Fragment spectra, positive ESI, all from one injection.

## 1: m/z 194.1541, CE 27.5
peaks = [(58.0660, 3, "C3H8N+"), (67.0550, 2, "C5H7+"), (82.0659, 2, "C5H8N+"), (84.0451, 5, "C4H6NO+"), (95.0862, 18, "C7H11+ (loss of C5H9NO)"), (109.1017, 6, "C8H13+ (loss of C4H7NO)"), (119.0860, 2, "C9H11+ (loss of C3H9NO)"), (137.0963, 5, "C9H13O+ (loss of C3H7N)"), (176.1437, 7, "C12H18N+ (loss of H2O)"), (194.1542, 100, "C12H20NO+ (precursor)")]
Ion formula C12H20NO+; adduct and structure open.

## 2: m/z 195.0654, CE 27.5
peaks = [(68.9979, 7, "C3HO2+"), (79.0549, 4, "C6H7+"), (81.0706, 5, "C6H9+"), (91.0549, 4, "C7H7+"), (109.0653, 11, "C7H9O+ (loss of C3H2O3)"), (137.0599, 16, "C8H9O2+ (loss of C2H2O2)"), (153.0548, 15, "C8H9O3+ (loss of C2H2O)"), (163.0391, 7, "C9H7O3+ (loss of CH4O)"), (177.0547, 10, "C10H9O3+ (loss of H2O)"), (195.0654, 100, "C10H11O4+ (precursor)")]
Likely formula C10H10O4 ([M+H]+, ion C10H11O4+).

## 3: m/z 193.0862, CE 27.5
peaks = [(79.0551, 12, "C6H7+"), (91.0549, 9, "C7H7+"), (103.0548, 12, "C8H7+ (loss of C3H6O3)"), (105.0705, 85, "C8H9+ (loss of C3H4O3)"), (115.0547, 17, "C9H7+ (loss of C2H6O3)"), (118.0417, 8), (119.0860, 8, "C9H11+ (loss of C2H2O3)"), (133.0651, 73, "C9H9O+ (loss of C2H4O2)"), (161.0601, 100, "C10H9O2+ (loss of CH4O)"), (193.0862, 15, "C11H13O3+ (precursor)")]
Ion formula C11H13O3+; adduct and structure open.

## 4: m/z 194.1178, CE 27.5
peaks = [(70.0660, 7, "C4H8N+"), (81.0706, 9, "C6H9+"), (117.0702, 7, "C9H9+ (loss of C2H7NO2)"), (120.0813, 6, "C8H10N+ (loss of C3H6O2)"), (145.0651, 9, "C10H9O+ (loss of CH7NO)"), (148.1122, 29, "C10H14N+ (loss of CH2O2)"), (164.0709, 12, "C9H10NO2+ (loss of C2H6)"), (177.0913, 9, "C11H13O2+ (loss of NH3)"), (192.1020, 7), (194.1180, 100, "C11H16NO2+ (precursor)")]
Likely formula C11H15NO2 ([M+H]+, ion C11H16NO2+).
Possible structures for C11H15NO2 [M+H]+ (probability): 1-cyclohexa-1,3-dien-1-ylpyrrolidine-2-carboxylic acid, O=C(O)C1CCCN1C1=CC=CCC1, p=24% | none of these, p=76%

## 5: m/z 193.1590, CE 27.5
peaks = [(95.0862, 37, "C7H11+ (loss of C6H10O)"), (105.0704, 91, "C8H9+ (loss of C5H12O)"), (107.0861, 49, "C8H11+ (loss of C5H10O)"), (119.0859, 65, "C9H11+ (loss of C4H10O)"), (133.0650, 52), (133.1014, 100, "C10H13+ (loss of C3H8O)"), (135.1170, 74, "C10H15+ (loss of C3H6O)"), (161.0600, 77), (175.1485, 81, "C13H19+ (loss of H2O)"), (193.1590, 61, "C13H21O+ (precursor)")]
Ion formula C13H21O+; adduct and structure open.

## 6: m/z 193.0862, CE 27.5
peaks = [(56.9657, 8), (79.0550, 19, "C6H7+"), (103.0549, 11, "C8H7+ (loss of C3H6O3)"), (105.0704, 82, "C8H9+ (loss of C3H4O3)"), (115.0547, 18, "C9H7+ (loss of C2H6O3)"), (118.0417, 8), (133.0651, 73, "C9H9O+ (loss of C2H4O2)"), (143.0607, 8), (161.0600, 100, "C10H9O2+ (loss of CH4O)"), (193.0860, 12, "C11H13O3+ (precursor)")]
Ion formula C11H13O3+; adduct and structure open. Class: Phenols.

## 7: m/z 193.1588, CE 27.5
peaks = [(81.0343, 56, "C5H5O+"), (81.0706, 28, "C6H9+"), (95.0862, 41, "C7H11+ (loss of C6H10O)"), (105.0704, 35, "C8H9+ (loss of C5H12O)"), (107.0861, 39, "C8H11+ (loss of C5H10O)"), (119.0859, 62, "C9H11+ (loss of C4H10O)"), (133.1014, 100, "C10H13+ (loss of C3H8O)"), (135.1171, 78, "C10H15+ (loss of C3H6O)"), (175.1484, 79, "C13H19+ (loss of H2O)"), (193.1591, 36, "C13H21O+ (precursor)")]
Likely formula C13H20O ([M+H]+, ion C13H21O+).
Possible structures for C13H20O [M+H]+ (probability): Ionone, CC(=O)C=CC1C(C)=CCCC1(C)C, p=9% | 1-(3-methyl-6-prop-1-en-2-ylcyclohex-2-en-1-yl)propan-2-one, C=C(C)C1CCC(C)=CC1CC(C)=O, p=5% | pseudoionone, CC(=O)C=CC=C(C)CCC=C(C)C, p=4% | none of these, p=82%

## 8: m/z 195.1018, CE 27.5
peaks = [(103.0548, 21, "C8H7+ (loss of C3H8O3)"), (107.0497, 35, "C7H7O+ (loss of C4H8O2)"), (117.0339, 11, "C8H5O+ (loss of C3H10O2)"), (135.0806, 19, "C9H11O+ (loss of C2H4O2)"), (139.0392, 24, "C7H7O3+ (loss of C4H8)"), (145.0286, 22), (154.0626, 100, "C8H10O3+•"), (163.0756, 40, "C10H11O2+ (loss of CH4O)"), (177.0549, 29), (195.1017, 12, "C11H15O3+ (precursor)")]
Likely formula C11H14O3 ([M+H]+, ion C11H15O3+).
Possible structures for C11H14O3 [M+H]+ (probability): Methoxyeugenol, C=CCc1cc(OC)c(O)c(OC)c1, p=49% | none of these, p=51%

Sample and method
Study organism: Zanthoxylum armatum
MS platform: Q Exactive
Data set: Reference metabolome of Zanthoxylum armatum, several tissues, redundant spectra removed
